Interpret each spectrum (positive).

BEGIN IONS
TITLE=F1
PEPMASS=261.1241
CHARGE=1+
57.0708 19
70.0660 812 C4H8N+
86.0972 156 C5H12N+
91.0551 30
98.0607 166 C5H8NO+
98.9760 49
106.0507 43 C3H8NO3+
107.0497 320 C7H7O+
114.0920 36
116.9861 30
119.0861 25
120.0814 437 C8H10N+
131.0862 33
136.0761 999 C8H10NO+
149.0239 24
154.0739 52
155.0819 185 C7H11N2O2+
178.8228 25
187.1122 33
188.1440 102
216.1391 46
233.1286 95 C13H17N2O2+ loss of CO
233.1654 51
261.1239 958 C14H17N2O3+ precursor
END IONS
[M+H]+ of C14H16N2O3: cyclo(tyrosyl-prolyl), O=C1NC(Cc2ccc(O)cc2)C(=O)N2CCCC12, or an isomer much like it. Likely class: Carboxylic acids and derivatives. Confidence 1.00. Retention time: 12.0 min.
Structure candidates for C14H16N2O3 [M+H]+, most likely first: cyclo(tyrosyl-prolyl), O=C1NC(Cc2ccc(O)cc2)C(=O)N2CCCC12: 45%; O=C1NC2CCCN(C2=O)C1Cc1ccc(O)cc1: 6%; none of these: 49%

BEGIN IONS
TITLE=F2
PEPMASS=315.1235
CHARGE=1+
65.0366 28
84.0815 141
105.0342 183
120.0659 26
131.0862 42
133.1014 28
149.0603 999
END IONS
No confident match or formula. Retention time: 13.6 min.

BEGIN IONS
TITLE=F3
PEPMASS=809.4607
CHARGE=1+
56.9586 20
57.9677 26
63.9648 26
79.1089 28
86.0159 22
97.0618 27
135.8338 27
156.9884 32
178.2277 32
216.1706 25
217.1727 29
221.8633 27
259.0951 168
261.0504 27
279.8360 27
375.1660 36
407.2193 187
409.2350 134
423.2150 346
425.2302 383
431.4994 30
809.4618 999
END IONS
Unknown. Retention time: 13.3 min.

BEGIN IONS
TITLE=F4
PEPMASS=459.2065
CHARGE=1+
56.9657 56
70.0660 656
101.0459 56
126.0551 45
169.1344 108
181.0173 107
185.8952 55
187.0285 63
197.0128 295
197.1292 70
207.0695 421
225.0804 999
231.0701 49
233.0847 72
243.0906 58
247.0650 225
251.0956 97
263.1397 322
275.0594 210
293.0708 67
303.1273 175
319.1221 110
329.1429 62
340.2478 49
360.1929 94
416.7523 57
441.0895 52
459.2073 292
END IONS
Not annotated. Retention time: 11.8 min.

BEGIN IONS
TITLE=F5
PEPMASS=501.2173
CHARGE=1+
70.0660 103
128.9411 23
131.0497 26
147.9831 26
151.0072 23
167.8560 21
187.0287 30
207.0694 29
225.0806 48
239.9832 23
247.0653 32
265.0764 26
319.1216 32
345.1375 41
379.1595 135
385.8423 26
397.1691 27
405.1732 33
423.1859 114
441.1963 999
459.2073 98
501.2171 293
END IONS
No annotation. Retention time: 12.9 min.

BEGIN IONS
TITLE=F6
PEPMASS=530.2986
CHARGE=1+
70.0660 263 C4H8N+
86.8660 12
114.1404 12
120.0814 54 C8H10N+
127.0871 122 C6H11N2O+
128.8826 13
155.0820 233 C7H11N2O2+
158.9437 14
183.1499 20
229.1554 999 C11H21N2O3+
274.1560 24
284.1396 30
302.1507 72 C16H20N3O3+
324.0248 16
349.1537 15
376.2253 62 C20H30N3O4+
399.2043 21
530.2974 53 C27H40N5O6+ precursor
END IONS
Likely formula C27H39N5O6 ([M+H]+, ion C27H40N5O6+). Confidence 0.99. Retention time: 12.5 min.
Structure candidates for C27H39N5O6 [M+H]+, most likely first: CCC(C)C(NC(=O)C1CCCN1C(=O)C(Cc1ccccc1)NC(=O)C1CCCN1C(=O)CN)C(=O)O: 49%; CC(C)CC(NC(=O)C1CCCN1C(=O)C(Cc1ccccc1)NC(=O)C1CCCN1C(=O)CN)C(=O)O: 21%; none of these: 30%

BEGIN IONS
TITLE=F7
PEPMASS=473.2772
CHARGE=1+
70.0660 982 C4H8N+
81.0575 21
86.0973 26
98.0607 145 C5H8NO+
120.0813 275 C8H10N+
126.0555 141 C6H8NO2+
167.1182 36
174.1279 21
195.1132 49 C10H15N2O2+
215.1396 37
217.1340 421 C13H17N2O+
229.1552 141 C11H21N2O3+
245.1290 250 C14H17N2O2+
259.1451 29
263.1396 52 C14H19N2O3+
279.1704 182 C15H23N2O3+
342.1822 30
360.1914 164
376.2241 326 C20H30N3O4+ loss of C5H7NO
473.2780 999 C25H37N4O5+ precursor
END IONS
Likely formula C25H36N4O5 ([M+H]+, ion C25H37N4O5+). Confidence 1.00. Retention time: 11.9 min.
Structure candidates for C25H36N4O5 [M+H]+, most likely first: CC(C)CC(NC(=O)C(Cc1ccccc1)NC(=O)C1CCCN1C(=O)C1CCCN1)C(=O)O (in silico): 16%; CCC(C)C(NC(=O)C(Cc1ccccc1)NC(=O)C1CCCN1C(=O)C1CCCN1)C(=O)O (in silico): 7%; none of these: 77%

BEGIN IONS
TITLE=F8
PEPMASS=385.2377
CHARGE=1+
55.0552 187 C4H7+
67.0551 95 C5H7+
79.0550 93 C6H7+
81.0707 267 C6H9+
91.0550 97 C7H7+
95.0498 92 C6H7O+
97.1019 999 C7H13+
105.0705 85 C8H9+
117.0705 255 C9H9+
123.0446 101 C7H7O2+
125.0966 188 C8H13O+
129.0704 195 C10H9+
131.0861 553 C10H11+
143.0861 120 C11H11+
145.1017 120 C11H13+
155.0861 117 C12H11+
157.1017 199 C12H13+
167.0864 108 C13H11+
169.1018 166 C13H13+
171.1174 91 C13H15+
181.1018 97 C14H13+
195.1177 89 C15H15+
197.1333 132 C15H17+
207.1174 122 C16H15+
213.1644 136 C16H21+
227.1803 93 C17H23+
367.2275 139 C24H31O3+ loss of H2O
385.2383 260 C24H33O4+ precursor
END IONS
The ion is C24H33O4+. Confidence 1.00. Retention time: 13.3 min.

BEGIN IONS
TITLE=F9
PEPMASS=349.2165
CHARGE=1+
67.0551 155 C5H7+
79.0551 119 C6H7+
81.0707 145 C6H9+
91.0550 140 C7H7+
93.0706 116 C7H9+
105.0705 138 C8H9+
117.0705 134 C9H9+
129.0704 233 C10H9+
131.0861 152 C10H11+
143.0860 203 C11H11+
155.0859 250 C12H11+
157.1017 155 C12H13+
167.0861 221 C13H11+
169.1017 218 C13H13+
181.1017 300 C14H13+
183.1174 167 C14H15+
185.1330 122 C14H17+
195.1175 188 C15H15+
197.1329 139 C15H17+
207.1175 118 C16H15+
209.1331 209 C16H17+
221.1332 115 C17H17+
223.1486 148 C17H19+
237.1643 177 C18H21+
238.1723 322 C18H22+•
303.2117 117 C23H27+ loss of CH2O2
331.2062 141 C24H27O+ loss of H2O
349.2170 999 C24H29O2+ precursor
END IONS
The ion is C24H29O2+. Confidence 0.99. Retention time: 13.3 min.

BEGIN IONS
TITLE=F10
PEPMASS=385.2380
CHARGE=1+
55.0552 325 C4H7+
67.0551 499 C5H7+
69.0708 605 C5H9+
79.0551 423 C6H7+
81.0707 999 C6H9+
91.0550 577 C7H7+
93.0708 463 C7H9+
95.0863 376 C7H11+
97.1019 702 C7H13+
99.0811 370 C6H11O+
105.0705 709 C8H9+
117.0705 717 C9H9+
119.0863 350 C9H11+
125.0967 611 C8H13O+
129.0704 656 C10H9+
131.0860 846 C10H11+
143.0862 371 C11H11+
145.0652 440 C10H9O+
145.1017 390 C11H13+
157.1016 384 C12H13+
167.0861 399 C13H11+
169.1017 439 C13H13+
181.1019 494 C14H13+
183.1176 318 C14H15+
197.1333 320 C15H17+
349.2165 583
367.2274 669 C24H31O3+ loss of H2O
385.2379 577 C24H33O4+ precursor
END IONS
The ion is C24H33O4+. Confidence 1.00. Retention time: 13.7 min.

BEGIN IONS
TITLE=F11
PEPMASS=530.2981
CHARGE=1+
51.0573 14
59.0467 18
70.0660 833 C4H8N+
72.0816 30
80.0790 17
86.0971 43 C5H12N+
116.0710 22
120.0815 131 C8H10N+
127.0871 340 C6H11N2O+
132.1023 66 C6H14NO2+
144.0188 21
155.0819 381 C7H11N2O2+
187.1083 27
210.0006 18
229.1553 999 C11H21N2O3+
284.1393 33
376.2252 43 C20H30N3O4+
530.2962 31 C27H40N5O6+ precursor
END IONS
Likely formula C27H39N5O6 ([M+H]+, ion C27H40N5O6+). Confidence 0.97. Retention time: 12.2 min.
Structure candidates for C27H39N5O6 [M+H]+, most likely first: CCC(C)C(NC(=O)C1CCCN1C(=O)C(Cc1ccccc1)NC(=O)C1CCCN1C(=O)CN)C(=O)O: 49%; CC(C)CC(NC(=O)C1CCCN1C(=O)C(Cc1ccccc1)NC(=O)C1CCCN1C(=O)CN)C(=O)O: 21%; none of these: 30%

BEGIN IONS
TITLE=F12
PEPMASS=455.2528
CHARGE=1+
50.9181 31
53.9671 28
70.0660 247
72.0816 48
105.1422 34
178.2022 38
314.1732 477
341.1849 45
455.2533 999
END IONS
No annotation. Retention time: 12.0 min.

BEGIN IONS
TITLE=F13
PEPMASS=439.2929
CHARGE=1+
53.9568 52
69.9632 66
70.0660 999 C4H8N+
70.9436 53
79.0549 66 C6H7+
86.0971 156 C5H12N+
107.9403 65
115.0590 73
116.0710 84 C5H10NO2+
183.1497 416 C10H19N2O+
186.2236 63
211.1445 332 C11H19N2O2+
227.8049 59
229.1557 294 C11H21N2O3+
230.7670 55
266.9687 65
281.1576 60
326.2083 96 C16H28N3O4+
END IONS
Likely formula C22H38N4O5 ([M+H]+, ion C22H39N4O5+). Confidence 0.96. Retention time: 12.3 min.
Structure candidates for C22H38N4O5 [M+H]+, most likely first: CC(C)CC(N)C(=O)N1CCCC1C(=O)N1CCCC1C(=O)NC(CC(C)C)C(=O)O: 4%; CCC(C)C(NC(=O)C1CCCN1C(=O)C1CCCN1C(=O)C(N)CC(C)C)C(=O)O (in silico): 4%; CCC(C)C(N)C(=O)N1CCCC1C(=O)N1CCCC1C(=O)NC(C(=O)O)C(C)CC (in silico): 3%; CCC(C)C(N)C(=O)N1CCCC1C(=O)N1CCCC1C(=O)NC(CC(C)C)C(=O)O (in silico): 3%; none of these: 86%

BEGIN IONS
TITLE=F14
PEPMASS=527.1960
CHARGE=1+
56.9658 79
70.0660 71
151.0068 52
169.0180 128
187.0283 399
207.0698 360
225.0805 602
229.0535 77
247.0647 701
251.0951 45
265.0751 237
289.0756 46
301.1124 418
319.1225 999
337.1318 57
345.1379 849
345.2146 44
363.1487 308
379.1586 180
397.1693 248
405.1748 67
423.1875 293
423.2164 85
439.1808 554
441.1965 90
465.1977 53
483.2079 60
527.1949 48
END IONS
Unassigned. Retention time: 13.5 min.

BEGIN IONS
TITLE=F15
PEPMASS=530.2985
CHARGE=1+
70.0660 696 C4H8N+
78.8994 44
89.9762 48
96.9272 49
104.9308 46
120.0814 70 C8H10N+
127.0873 347 C6H11N2O+
155.0818 303 C7H11N2O2+
229.1553 999 C11H21N2O3+
530.2966 104 C27H40N5O6+ precursor
END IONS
The ion is C27H40N5O6+. Confidence 1.00. Retention time: 12.9 min.

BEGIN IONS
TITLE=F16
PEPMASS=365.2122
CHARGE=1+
67.0551 325 C5H7+
79.0550 448 C6H7+
81.0707 341 C6H9+
91.0550 411 C7H7+
93.0707 437 C7H9+
95.0863 250 C7H11+
105.0705 330 C8H9+
107.0499 446 C7H7O+
107.0862 264 C8H11+
117.0706 376 C9H9+
121.0655 204 C8H9O+
121.1018 200 C9H13+
129.0704 342 C10H9+
131.0860 440 C10H11+
133.0654 270 C9H9O+
141.0702 194 C11H9+
143.0861 261 C11H11+
145.0654 423 C10H9O+
145.1015 193 C11H13+
149.0966 290 C10H13O+
155.0860 357 C12H11+
157.1016 206 C12H13+
169.1017 278 C13H13+
181.1017 228 C14H13+
183.0811 311 C13H11O+
197.0967 210 C14H13O+
347.2019 253 C24H27O2+ loss of H2O
365.2121 999 C24H29O3+ precursor
END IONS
The ion is C24H29O3+. Confidence 1.00. Retention time: 13.4 min.

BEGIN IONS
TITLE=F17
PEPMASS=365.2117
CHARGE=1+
67.0552 363 C5H7+
79.0551 357 C6H7+
81.0706 337 C6H9+
91.0550 385 C7H7+
93.0706 376 C7H9+
95.0498 223 C6H7O+
95.0863 270 C7H11+
105.0706 492 C8H9+
107.0498 290 C7H7O+
107.0861 249 C8H11+
117.0707 368 C9H9+
119.0861 236 C9H11+
121.0654 257 C8H9O+
129.0704 407 C10H9+
131.0862 543 C10H11+
133.0653 226 C9H9O+
141.0703 229 C11H9+
145.1016 215 C11H13+
155.0863 374 C12H11+
157.1017 326 C12H13+
167.0862 211 C13H11+
171.0811 257 C12H11O+
181.1016 237 C14H13+
183.0814 246 C13H11O+
211.1485 217 C16H19+
221.1332 234 C17H17+
347.2014 349 C24H27O2+ loss of H2O
365.2124 999 C24H29O3+ precursor
END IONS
The ion is C24H29O3+. Confidence 1.00. Retention time: 13.0 min.

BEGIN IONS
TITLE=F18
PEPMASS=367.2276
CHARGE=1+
67.0551 388 C5H7+
79.0551 399 C6H7+
81.0707 441 C6H9+
91.0550 522 C7H7+
93.0706 379 C7H9+
95.0863 330 C7H11+
103.0549 230 C8H7+
105.0705 454 C8H9+
117.0705 385 C9H9+
119.0497 470 C8H7O+
129.0704 346 C10H9+
131.0860 534 C10H11+
133.0653 289 C9H9O+
143.0860 268 C11H11+
145.1015 394 C11H13+
147.0445 317 C9H7O2+
155.0860 276 C12H11+
157.1016 250 C12H13+
167.0860 216 C13H11+
169.1018 323 C13H13+
181.1017 278 C14H13+
183.1174 224 C14H15+
195.1176 217 C15H15+
197.1330 227 C15H17+
209.1332 223 C16H17+
238.1721 209 C18H22+•
349.2171 486 C24H29O2+ loss of H2O
367.2277 999 C24H31O3+ precursor
END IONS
The ion is C24H31O3+. Confidence 1.00. Retention time: 13.1 min.

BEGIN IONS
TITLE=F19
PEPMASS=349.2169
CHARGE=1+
67.0551 184 C5H7+
79.0550 200 C6H7+
81.0707 177 C6H9+
91.0549 194 C7H7+
95.0862 139 C7H11+
105.0705 236 C8H9+
117.0705 215 C9H9+
129.0704 289 C10H9+
131.0860 191 C10H11+
141.0703 181 C11H9+
143.0860 221 C11H11+
155.0860 290 C12H11+
157.1017 163 C12H13+
167.0860 276 C13H11+
169.1017 284 C13H13+
181.1017 309 C14H13+
183.1174 175 C14H15+
195.1175 222 C15H15+
197.1331 156 C15H17+
207.1174 161 C16H15+
209.1330 249 C16H17+
221.1331 137 C17H17+
223.1488 162 C17H19+
237.1643 206 C18H21+
238.1722 300 C18H22+•
303.2114 141 C23H27+ loss of CH2O2
331.2064 164 C24H27O+ loss of H2O
349.2170 999 C24H29O2+ precursor
END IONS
The ion is C24H29O2+. Confidence 0.99. Retention time: 12.9 min.

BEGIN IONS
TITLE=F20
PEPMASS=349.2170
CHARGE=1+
67.0552 101 C5H7+
81.0707 110 C6H9+
93.0706 91 C7H9+
105.0706 119 C8H9+
117.0704 97 C9H9+
129.0704 149 C10H9+
131.0861 106 C10H11+
141.0704 88 C11H9+
143.0860 107 C11H11+
155.0859 161 C12H11+
157.1017 98 C12H13+
167.0860 149 C13H11+
169.1018 120 C13H13+
181.1018 179 C14H13+
183.1176 105 C14H15+
185.1330 92 C14H17+
193.1018 82 C15H13+
195.1175 129 C15H15+
197.1331 111 C15H17+
207.1175 102 C16H15+
209.1332 158 C16H17+
223.1487 94 C17H19+
237.1645 145 C18H21+
238.1722 241 C18H22+•
263.1802 102 C20H23+ loss of C4H6O2
303.2113 101 C23H27+ loss of CH2O2
331.2063 143 C24H27O+ loss of H2O
349.2172 999 C24H29O2+ precursor
END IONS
The ion is C24H29O2+. Confidence 0.99. Retention time: 13.7 min.

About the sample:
Sample origin: Bacillus amyloliquefaciens
Instrument: Q Exactive
Preparation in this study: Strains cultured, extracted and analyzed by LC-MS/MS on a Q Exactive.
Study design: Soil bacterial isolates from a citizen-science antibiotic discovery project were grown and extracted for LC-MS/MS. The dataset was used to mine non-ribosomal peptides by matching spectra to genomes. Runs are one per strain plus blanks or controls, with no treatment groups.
This injection: strain: GZYCT-4
Dataset: Tiny Earth JGI strains Batch 1
Keywords: Tiny Earth, JGI, Antibiotic Discovery
